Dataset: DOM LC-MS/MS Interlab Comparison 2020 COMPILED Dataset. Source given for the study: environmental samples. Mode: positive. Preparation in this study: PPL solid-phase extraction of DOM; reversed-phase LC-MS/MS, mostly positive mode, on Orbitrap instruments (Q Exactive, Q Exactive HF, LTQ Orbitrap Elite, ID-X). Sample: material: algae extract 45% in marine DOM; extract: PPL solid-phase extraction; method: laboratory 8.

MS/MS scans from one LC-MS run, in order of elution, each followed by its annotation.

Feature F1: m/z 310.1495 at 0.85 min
58.0659 = 6 "C3H8N+", 70.0658 = 18 "C4H8N+", 73.0289 = 5 "C3H5O2+", 74.0607 = 10 "C3H8NO+", 85.0291 = 6 "C4H5O2+", 87.0446 = 4 "C4H7O2+", 97.0288 = 4 "C5H5O2+", 98.0605 = 10 "C5H8NO+", 116.0710 = 16 "C5H10NO2+", 126.0552 = 6 "C6H8NO2+", 130.0865 = 18 "C6H12NO2+", 144.1021 = 6 "C7H14NO2+", 148.0475 = 6, 195.1125 = 5, 213.1234 = 22, 216.8468 = 19, 220.0686 = 28, 260.1127 = 8 "C11H18NO6+ loss of CH6O2", 274.1286 = 10 "C12H20NO6+ loss of 2 H2O", 278.1236 = 30 "C11H20NO7+ loss of CH4O", 292.1393 = 36 "C12H22NO7+ loss of H2O", 310.1486 = 100 "C12H24NO8+ precursor"
Interpretation: C12H24NO8+; most likely C12H23NO8 as [M+H]+. No structure assigned.

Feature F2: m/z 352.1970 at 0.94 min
70.0659 = 11 "C4H8N+", 72.0815 = 11 "C4H10N+", 74.0607 = 29 "C3H8NO+", 85.0290 = 10 "C4H5O2+", 86.0970 = 12 "C5H12N+", 88.0763 = 25 "C4H10NO+", 98.0606 = 22 "C5H8NO+", 100.0763 = 9 "C5H10NO+", 102.0554 = 11 "C4H8NO2+", 112.0760 = 14 "C6H10NO+", 116.0710 = 8 "C5H10NO2+", 118.0866 = 41 "C5H12NO2+", 120.0811 = 10 "C8H10N+", 132.1021 = 14 "C6H14NO2+", 136.0757 = 15 "C8H10NO+", 142.0864 = 19 "C7H12NO2+", 160.0970 = 100 "C7H14NO3+", 174.1126 = 81 "C8H16NO3+", 320.1703 = 25 "C14H26NO7+ loss of CH4O", 334.1429 = 8, 334.1661 = 12, 334.2006 = 10
Interpretation: C15H30NO8+; most likely C15H29NO8 as [M+H]+. No structure assigned. Class: Organooxygen compounds.

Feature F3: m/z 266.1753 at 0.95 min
72.0813 = 1 "C4H10N+", 84.0813 = 1 "C5H10N+", 85.0288 = 1 "C4H5O2+", 86.0969 = 1 "C5H12N+", 97.0288 = 1 "C5H5O2+", 100.0759 = 1 "C5H10NO+", 136.0756 = 1 "C8H10NO+", 150.0910 = 1 "C9H12NO+", 180.1379 = 1 "C11H18NO+ loss of C4H6O2", 184.0486 = 1, 198.1124 = 1 "C10H16NO3+ loss of C5H8", 201.8698 = 1, 206.1172 = 1 "C12H16NO2+ loss of C3H8O", 206.1276 = 1, 220.1328 = 1 "C13H18NO2+ loss of C2H6O", 222.1851 = 1 "C14H24NO+ loss of CO2", 234.1118 = 1, 248.0912 = 1, 248.1273 = 1, 248.1645 = 2 "C15H22NO2+ loss of H2O", 249.1240 = 1, 266.1747 = 100 "C15H24NO3+ precursor"
Interpretation: Composition C15H24NO3+; not identified further.
Chance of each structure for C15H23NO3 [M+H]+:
- 16% Etilefrine pivalate, CCNCC(O)c1cccc(OC(=O)C(C)(C)C)c1
- 84% none of these

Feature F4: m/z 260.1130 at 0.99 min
84.9603 = 3, 94.0654 = 2 "C6H8N+", 122.0605 = 3 "C7H8NO+", 152.0707 = 11 "C8H10NO2+", 154.0865 = 6 "C8H12NO2+", 160.0969 = 6 "C7H14NO3+", 180.0657 = 3 "C9H10NO3+ loss of C2H8O3", 182.0814 = 7 "C9H12NO3+ loss of C2H6O3", 186.0759 = 4 "C8H12NO4+ loss of C3H6O2", 200.0921 = 4 "C9H14NO4+ loss of C2H4O2", 208.9555 = 5, 210.0763 = 3 "C10H12NO4+ loss of CH6O2", 212.0916 = 3 "C10H14NO4+ loss of CH4O2", 214.1075 = 20 "C10H16NO4+ loss of CH2O2", 220.8828 = 4, 220.9002 = 5, 220.9132 = 3, 220.9236 = 4, 224.0919 = 5 "C11H14NO4+ loss of 2 H2O", 236.9495 = 7, 242.1026 = 4 "C11H16NO5+ loss of H2O", 260.1132 = 100 "C11H18NO6+ precursor"
Interpretation: C11H18NO6+; most likely C11H17NO6 as [M+H]+. No structure assigned. Class: Carboxylic acids and derivatives.

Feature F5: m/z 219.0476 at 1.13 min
53.0393 = 10 "C4H5+", 57.0706 = 6, 77.0392 = 5 "C6H5+", 90.9482 = 10, 95.0496 = 48 "C6H7O+", 104.9512 = 3, 105.0451 = 16, 108.9585 = 4, 113.9638 = 3, 128.9508 = 8, 141.0005 = 76 "C6H5O2S+ loss of C6H6", 146.9612 = 8, 149.0024 = 3, 173.0959 = 3, 177.1021 = 3, 177.9671 = 37, 186.9566 = 3, 191.0235 = 3, 195.9776 = 15, 201.0346 = 3, 201.0914 = 3, 219.0474 = 100 "C12H11O2S+ precursor"
Interpretation: [M+H]+ of C12H10O2S: Diphenylsulfone, O=S(=O)(c1ccccc1)c1ccccc1, or an isomer much like it. Class: Benzene and substituted derivatives.
Chance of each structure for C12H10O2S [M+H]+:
- 45% Diphenylsulfone, O=S(=O)(c1ccccc1)c1ccccc1
- 55% none of these

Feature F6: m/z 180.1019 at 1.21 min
56.9656 = 2, 60.0564 = 2, 84.0815 = 1 "C5H10N+ loss of C5H4O2", 86.0970 = 3, 91.0548 = 2 "C7H7+ loss of C3H7NO2", 110.0353 = 4, 120.0811 = 4 "C8H10N+ loss of C2H4O2", 121.0650 = 5 "C8H9O+ loss of C2H5NO", 122.0603 = 1 "C7H8NO+ loss of C3H6O", 134.0602 = 1 "C8H8NO+ loss of C2H6O", 134.0966 = 4 "C9H12N+ loss of CH2O2", 137.0824 = 3, 148.0757 = 12 "C9H10NO+ loss of CH4O", 153.0408 = 2, 157.0113 = 2, 162.0554 = 2, 162.0914 = 30 "C10H12NO+ loss of H2O", 162.1277 = 4, 163.0755 = 2 "C10H11O2+ loss of NH3", 180.1017 = 100 "C10H14NO2+ precursor"
Interpretation: C10H14NO2+; most likely C10H13NO2 as [M+H]+. No structure assigned.

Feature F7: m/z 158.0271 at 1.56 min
53.0393 = 8 "C4H5+", 77.0392 = 9 "C6H5+ loss of H3NO2S", 78.9977 = 3, 81.0341 = 4, 95.0496 = 100 "C6H7O+ loss of HNOS", 97.0081 = 17, 105.0451 = 29, 106.9923 = 32, 111.9687 = 3, 115.9644 = 2, 116.1073 = 2, 116.9677 = 2, 125.0027 = 73, 141.0004 = 88 "C6H5O2S+ loss of NH3", 148.0184 = 3
Interpretation: Composition C6H8NO2S+; not identified further.

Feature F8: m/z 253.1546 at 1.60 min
70.0657 = 3 "C4H8N+", 74.0231 = 2 "C2H4NO2+", 95.0495 = 2 "C6H7O+", 120.0806 = 3 "C8H10N+", 124.0757 = 19 "C7H10NO+", 145.1017 = 2 "C11H13+", 149.0957 = 2 "C10H13O+", 157.1521 = 2, 190.1221 = 5 "C12H16NO+ loss of CH5NO2", 193.0969 = 2 "C10H13N2O2+ loss of C3H8O", 207.0158 = 3, 207.1493 = 2 "C12H19N2O+ loss of CH2O2", 208.0971 = 2 "C11H14NO3+ loss of C2H7N", 208.1334 = 3 "C12H18NO2+ loss of CH3NO", 229.9264 = 2, 230.0106 = 2, 235.1067 = 5, 235.1441 = 20 "C13H19N2O2+ loss of H2O", 235.7849 = 2, 253.1538 = 100 "C13H21N2O3+ precursor"
Interpretation: Best ion formula, uncertain: C13H21N2O3+.

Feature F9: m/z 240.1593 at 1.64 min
70.0658 = 4 "C4H8N+", 86.0970 = 1 "C5H12N+", 94.0656 = 1 "C6H8N+", 96.0812 = 2 "C6H10N+", 113.0600 = 1 "C6H9O2+", 126.0913 = 2 "C7H12NO+", 145.1011 = 2 "C11H13+ loss of C2H9NO3", 152.1070 = 1 "C9H14NO+ loss of C4H8O2", 162.1279 = 1 "C11H16N+ loss of C2H6O3", 166.0861 = 1 "C9H12NO2+ loss of C4H10O", 176.0705 = 1, 180.1018 = 1 "C10H14NO2+ loss of C3H8O", 180.1383 = 5 "C11H18NO+ loss of C2H4O2", 187.1121 = 1 "C13H15O+ loss of 2 H2O + NH3", 194.0806 = 1, 194.1181 = 1 "C11H16NO2+ loss of C2H6O", 204.1385 = 11 "C13H18NO+ loss of 2 H2O", 222.0768 = 2, 222.1125 = 6, 222.1230 = 1, 222.1489 = 20 "C13H20NO2+ loss of H2O", 240.1594 = 100 "C13H22NO3+ precursor"
Interpretation: Composition C13H22NO3+; not identified further.

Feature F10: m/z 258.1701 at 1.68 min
58.0659 = 33 "C3H8N+", 70.0657 = 4 "C4H8N+", 72.0814 = 7 "C4H10N+", 81.0705 = 4 "C6H9+", 84.0814 = 6 "C5H10N+", 86.0971 = 8 "C5H12N+", 103.8807 = 3, 123.1171 = 14 "C9H15+", 141.8231 = 2, 142.1225 = 7 "C8H16NO+", 166.1225 = 3 "C10H16NO+ loss of C3H8O3", 182.1191 = 2, 196.0601 = 3, 196.7786 = 2, 213.1111 = 3, 222.1130 = 3, 240.1231 = 6, 240.1591 = 11 "C13H22NO3+ loss of H2O", 258.1701 = 100 "C13H24NO4+ precursor"
Interpretation: C13H24NO4+; most likely C13H23NO4 as [M+H]+. No structure assigned.
Chance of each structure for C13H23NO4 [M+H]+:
- 49% 4-oxo-4-(2,2,6,6-tetramethylpiperidin-4-yl)oxybutanoic acid, CC1(C)CC(OC(=O)CCC(=O)O)CC(C)(C)N1
- 4% 4-oxo-4-(1,5,6,6-tetramethylpiperidin-2-yl)oxybutanoic acid, CC1CCC(OC(=O)CCC(=O)O)N(C)C1(C)C
- 4% COC(=O)CC(=O)OC1CC(C)(C)NC(C)(C)C1
- 4% 4-oxo-4-(2,2,3,3-tetramethylpiperidin-1-yl)oxybutanoic acid, CC1(C)CCCN(OC(=O)CCC(=O)O)C1(C)C
- 39% none of these

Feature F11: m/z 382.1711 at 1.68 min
60.0452 = 9 "C2H6NO+", 83.0498 = 7 "C5H7O+", 84.0450 = 11 "C4H6NO+", 96.0449 = 7 "C5H6NO+", 97.0289 = 6 "C5H5O2+", 98.0605 = 12 "C5H8NO+", 111.0444 = 6 "C6H7O2+", 126.0551 = 47 "C6H8NO2+", 138.0551 = 88 "C7H8NO2+", 140.0708 = 5 "C7H10NO2+", 144.0656 = 46 "C6H10NO3+", 168.0656 = 38 "C8H10NO3+", 182.0816 = 7 "C9H12NO3+", 186.0762 = 65 "C8H12NO4+", 200.0919 = 11 "C9H14NO4+", 204.0867 = 100 "C8H14NO5+", 210.0765 = 6 "C10H12NO4+", 217.0923 = 39, 218.1025 = 9 "C9H16NO5+", 270.0969 = 9 "C12H16NO6+", 290.1234 = 6 "C12H20NO7+ loss of C3H8O3", 332.1342 = 7 "C14H22NO8+ loss of CH6O2"
Interpretation: C15H28NO10+; most likely C15H27NO10 as [M+H]+. No structure assigned. Class: Organooxygen compounds.

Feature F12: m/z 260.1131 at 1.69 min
96.0812 = 4 "C6H10N+", 100.0761 = 2 "C5H10NO+", 122.0603 = 3 "C7H8NO+", 125.0599 = 2 "C7H9O2+", 136.0757 = 3 "C8H10NO+", 150.0551 = 2 "C8H8NO2+", 152.0706 = 12 "C8H10NO2+", 154.0862 = 8 "C8H12NO2+", 160.0968 = 7 "C7H14NO3+", 164.0709 = 2 "C9H10NO2+ loss of C2H8O4", 168.0654 = 2 "C8H10NO3+ loss of C3H8O3", 180.0658 = 2 "C9H10NO3+ loss of C2H8O3", 182.0811 = 8 "C9H12NO3+ loss of C2H6O3", 186.0760 = 4 "C8H12NO4+ loss of C3H6O2", 200.0918 = 4 "C9H14NO4+ loss of C2H4O2", 210.0759 = 3 "C10H12NO4+ loss of CH6O2", 212.0917 = 4 "C10H14NO4+ loss of CH4O2", 214.1074 = 23 "C10H16NO4+ loss of CH2O2", 220.9116 = 2, 224.0916 = 8 "C11H14NO4+ loss of 2 H2O", 242.1029 = 3 "C11H16NO5+ loss of H2O", 260.1132 = 100 "C11H18NO6+ precursor"
Interpretation: C11H18NO6+; most likely C11H17NO6 as [M+H]+. No structure assigned. Class: Carboxylic acids and derivatives.

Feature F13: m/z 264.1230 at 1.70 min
85.0289 = 1 "C4H5O2+", 86.0607 = 1 "C4H8NO+", 104.0709 = 2 "C4H10NO2+", 111.0444 = 1 "C6H7O2+", 112.0758 = 2 "C6H10NO+", 126.0555 = 1 "C6H8NO2+", 128.0706 = 1 "C6H10NO2+", 132.0808 = 1 "C9H10N+", 150.1276 = 1 "C10H16N+", 190.1224 = 2 "C12H16NO+ loss of C2H2O3", 202.1224 = 2 "C13H16NO+ loss of CH2O3", 214.1073 = 1 "C10H16NO4+ loss of C4H2", 218.1173 = 2 "C13H16NO2+ loss of CH2O2", 220.1328 = 2 "C13H18NO2+ loss of CO2", 228.1017 = 1 "C14H14NO2+ loss of 2 H2O", 232.1178 = 1, 241.0295 = 1, 246.0755 = 1, 246.1121 = 8 "C14H16NO3+ loss of H2O", 246.1346 = 1, 246.1474 = 1, 264.1227 = 100 "C14H18NO4+ precursor"
Interpretation: Composition C14H18NO4+; not identified further.

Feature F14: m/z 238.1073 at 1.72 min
101.0600 = 3 "C5H9O2+", 113.0237 = 3 "C5H5O3+", 124.0325 = 2, 164.0705 = 3 "C9H10NO2+ loss of C3H6O2", 174.0910 = 3 "C11H12NO+ loss of CH2O2 + H2O", 176.1076 = 2 "C11H14NO+ loss of CH2O3", 178.0866 = 2 "C10H12NO2+ loss of C2H4O2", 178.1229 = 3, 179.1063 = 2 "C11H15O2+ loss of CHNO2", 188.0978 = 2, 188.1069 = 2, 192.1023 = 4 "C11H14NO2+ loss of CH2O2", 192.1119 = 2, 202.0868 = 3 "C12H12NO2+ loss of 2 H2O", 206.0806 = 3 "C11H12NO3+ loss of CH4O", 206.1174 = 3, 214.9230 = 4, 220.0969 = 39 "C12H14NO3+ loss of H2O", 220.1175 = 3, 220.1332 = 10, 221.0920 = 3, 238.1075 = 100 "C12H16NO4+ precursor"
Interpretation: Composition C12H16NO4+; not identified further.

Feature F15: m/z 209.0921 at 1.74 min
57.0706 = 6, 74.0243 = 12 "C2H4NO2+", 94.0656 = 98 "C6H8N+ (piece *c1ccccc1N)", 99.0082 = 8 "C4H3O3+", 118.0654 = 7 "C8H8N+ loss of C2H5NO3", 120.0447 = 19 "C7H6NO+ (piece *C(=O)c1ccccc1N)", 136.0758 = 43 "C8H10NO+ (piece *CC(=O)c1ccccc1N)", 146.0601 = 48 "C9H8NO+ loss of CH5NO2", 149.0594 = 5, 150.0551 = 29 "C8H8NO2+ loss of C2H5NO", 163.0866 = 15 "C9H11N2O+ loss of CH2O2", 164.0706 = 9 "C9H10NO2+ loss of CH3NO", 165.0461 = 6, 167.0817 = 6, 167.9744 = 8, 174.0553 = 30 "C10H8NO2+ loss of H2O + NH3", 180.1380 = 5, 191.0811 = 10, 191.1179 = 11, 192.0655 = 100 "C10H10NO3+ loss of NH3", 192.1377 = 5, 209.0915 = 51 "C10H13N2O3+ precursor"
Interpretation: Level 2: Kynurenine | C10H12N2O3 | [M+H]+ | Nc1ccccc1C(=O)CC(N)C(=O)O. Belongs to Organic oxygen compounds / Organooxygen compounds.

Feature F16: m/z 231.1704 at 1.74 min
55.0550 = 5 "C4H7+", 72.0815 = 100 "C4H10N+", 86.0970 = 91 "C5H12N+", 118.0867 = 3, 132.1021 = 9 "C6H14NO2+ loss of C5H9NO", 185.1649 = 7 "C10H21N2O+ loss of CH2O2", 231.1702 = 22 "C11H23N2O3+ precursor"
Interpretation: Putatively ValylIsoleucine (C11H22N2O3, [M+H]+): CCC(C)C(NC(=O)C(N)C(C)C)C(=O)O A positional isomer or stereoisomer could give the same spectrum.

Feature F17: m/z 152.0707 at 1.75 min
78.9995 = 1, 87.0446 = 2 "C4H7O2+ loss of C4H3N", 88.0048 = 7, 88.0480 = 4, 90.0636 = 1, 97.0100 = 4, 101.0255 = 1, 106.0736 = 1, 107.0495 = 3 "C7H7O+ loss of CH3NO", 110.0604 = 5 "C6H8NO+ loss of C2H2O", 111.0205 = 3, 115.9644 = 1, 124.0759 = 12 "C7H10NO+ loss of CO", 128.0192 = 1, 129.0200 = 3, 133.9744 = 1, 134.0602 = 5 "C8H8NO+ loss of H2O", 134.0966 = 1, 135.0439 = 1 "C8H7O2+ loss of NH3", 135.1000 = 1, 147.0306 = 1, 152.0707 = 100 "C8H10NO2+ precursor"
Interpretation: Composition C8H10NO2+; not identified further.

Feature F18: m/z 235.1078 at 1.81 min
130.0652 = 8 "C9H8N+", 132.0443 = 4 "C8H6NO+", 136.1122 = 2, 156.9949 = 2, 157.0759 = 4, 158.0601 = 19 "C10H8NO+ loss of C2H7NO2", 175.0867 = 91 "C10H11N2O+ loss of C2H4O2", 186.0548 = 3, 188.0578 = 3, 189.0659 = 6 "C10H9N2O2+ loss of C2H6O", 193.9298 = 3, 217.0603 = 2, 217.0972 = 41 "C12H13N2O2+ loss of H2O", 217.1333 = 3, 218.0816 = 7 "C12H12NO3+ loss of NH3", 218.1177 = 8, 220.9061 = 6, 220.9215 = 2, 220.9322 = 3, 220.9420 = 2, 235.1074 = 100 "C12H15N2O3+ precursor"
Interpretation: C12H15N2O3+; most likely C12H14N2O3 as [M+H]+. No structure assigned.
Chance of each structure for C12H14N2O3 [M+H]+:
- 15% COC(=O)C(N)CC1C(=O)Nc2ccccc21 (in silico)
- 5% COC(=O)CC1c2ccccc2NC(=O)C1N
- 5% COC(=O)C1CC2c3ccccc3NOC2N1
- 5% COC(=O)C1CC2(O)c3ccccc3NC2N1
- 70% none of these

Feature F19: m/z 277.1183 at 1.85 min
168.0767 = 2, 217.0850 = 2, 231.1129 = 14 "C13H15N2O2+ loss of CH2O2", 231.1488 = 2, 233.1275 = 2, 245.1285 = 3, 259.1080 = 19 "C14H15N2O3+ loss of H2O", 259.1434 = 4, 260.1273 = 5, 277.1177 = 100 "C14H17N2O4+ precursor"
Interpretation: Composition C14H17N2O4+; not identified further.

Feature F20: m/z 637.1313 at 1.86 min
50.9451 = 6, 57.0343 = 25 "C3H5O+", 75.0447 = 33 "C3H7O2+", 77.0336 = 5, 93.0552 = 100 "C3H9O3+", 95.1077 = 5, 96.0462 = 5, 109.0285 = 6 "C6H5O2+", 127.0393 = 8 "C6H7O3+", 191.0009 = 24 "C6H7O5S+", 209.0118 = 10 "C6H9O6S+", 220.8904 = 16, 220.9073 = 19, 220.9195 = 13, 220.9297 = 13, 220.9393 = 8, 227.0215 = 5 "C6H11O7S+", 265.0378 = 10 "C9H13O7S+", 319.0701 = 21 "C9H19O10S+", 437.7868 = 5, 547.3262 = 5, 599.2080 = 5
Interpretation: Composition C18H37O20S2+; not identified further.
Chance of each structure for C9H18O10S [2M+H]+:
- 30% O=S(=O)(O)CC1OC(OCC(O)CO)C(O)C(O)C1O
- 13% O=S(=O)(O)CC1OC(OC(CO)CO)C(O)C(O)C1O
- 57% none of these

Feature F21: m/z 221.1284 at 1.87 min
93.0703 = 2, 130.0653 = 8 "C9H8N+ loss of C3H9NO2", 132.0445 = 3, 146.0839 = 2, 157.0761 = 4 "C10H9N2+ loss of C2H8O2", 158.0601 = 18 "C10H8NO+ loss of C2H9NO", 175.0867 = 85 "C10H11N2O+ loss of C2H6O", 175.1230 = 16 "C11H15N2+ loss of CH2O2", 203.0816 = 9, 203.1179 = 49 "C12H15N2O+ loss of H2O", 204.0658 = 3, 221.1281 = 100 "C12H17N2O2+ precursor"
Interpretation: Composition C12H17N2O2+; not identified further.

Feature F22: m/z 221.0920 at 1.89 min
120.0810 = 6 "C8H10N+", 130.0652 = 10 "C9H8N+ loss of C2H5NO3", 132.0445 = 4, 157.0759 = 5 "C10H9N2+ loss of CH2O2 + H2O", 158.0601 = 20 "C10H8NO+ loss of CH5NO2", 175.0866 = 100 "C10H11N2O+ loss of CH2O2", 175.1229 = 2, 180.1020 = 3, 203.0816 = 3, 203.1177 = 8, 204.0657 = 4, 221.0920 = 53 "C11H13N2O3+ precursor"
Interpretation: C11H13N2O3+; most likely C11H12N2O3 as [M+H]+. No structure assigned. Class: Indoles and derivatives.
Chance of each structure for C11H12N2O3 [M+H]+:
- 51% Oxindolylalanine, NC(CC1C(=O)Nc2ccccc21)C(=O)O
- 4% O=C(O)C1CC2c3ccccc3NOC2N1
- 4% 2-(3-amino-2-oxo-3,4-dihydro-1H-quinolin-4-yl)acetic acid, NC1C(=O)Nc2ccccc2C1CC(=O)O
- 3% O=C(O)C1CC2(O)c3ccccc3NC2N1
- 38% none of these

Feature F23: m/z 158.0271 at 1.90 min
53.0394 = 17 "C4H5+", 77.0392 = 9 "C6H5+ phenyl", 81.0341 = 4 "C5H5O+ loss of CH3NOS", 95.0496 = 100 "C6H7O+ loss of HNOS", 97.0081 = 2, 98.0605 = 4, 99.0445 = 4, 105.0452 = 28, 106.9923 = 4, 116.0709 = 3, 125.0027 = 11, 140.0707 = 2, 141.0005 = 85 "C6H5O2S+ loss of NH3"
Interpretation: Putatively Benzenesulfonamide (C6H7NO2S, [M+H]+): N=S(=O)(O)c1ccccc1

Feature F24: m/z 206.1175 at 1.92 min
72.0451 = 1 "C3H6NO+", 100.0759 = 1 "C5H10NO+", 100.1124 = 1, 107.0362 = 1, 107.0495 = 2 "C7H7O+ loss of C5H9NO", 114.0550 = 1 "C5H8NO2+ loss of C7H8", 116.0532 = 1, 126.0551 = 1 "C6H8NO2+ loss of C6H8", 146.0713 = 1, 146.0965 = 8 "C10H12N+ loss of C2H4O2", 150.0911 = 1 "C9H12NO+ loss of C3H4O", 156.0654 = 1, 160.0756 = 1 "C10H10NO+ loss of C2H6O", 160.1122 = 1 "C11H14N+ loss of CH2O2", 174.0914 = 2 "C11H12NO+ loss of CH4O", 174.1122 = 1, 188.0706 = 2, 188.0918 = 1, 188.1068 = 6 "C12H14NO+ loss of H2O", 188.1433 = 1, 191.1435 = 1, 206.1176 = 100 "C12H16NO2+ precursor"
Interpretation: Composition C12H16NO2+; not identified further.

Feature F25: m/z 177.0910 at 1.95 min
55.9352 = 4, 88.9690 = 3, 91.0547 = 2, 105.0703 = 10 "C8H9+ loss of C3H4O2", 119.0859 = 2, 121.1014 = 65 "C9H13+ loss of C2O2", 123.0806 = 2, 125.9612 = 2, 128.9509 = 15, 131.0857 = 16 "C10H11+ loss of CH2O2", 133.1013 = 7 "C10H13+ loss of CO2", 135.0806 = 26 "C9H11O+ loss of C2H2O", 135.9264 = 3, 135.9454 = 6, 146.9614 = 17, 149.0233 = 2, 149.0962 = 10 "C10H13O+ loss of CO", 153.9369 = 12, 153.9559 = 6, 158.9614 = 4, 171.9476 = 3, 177.0911 = 100 "C11H13O2+ precursor"
Interpretation: Composition C11H13O2+; not identified further.
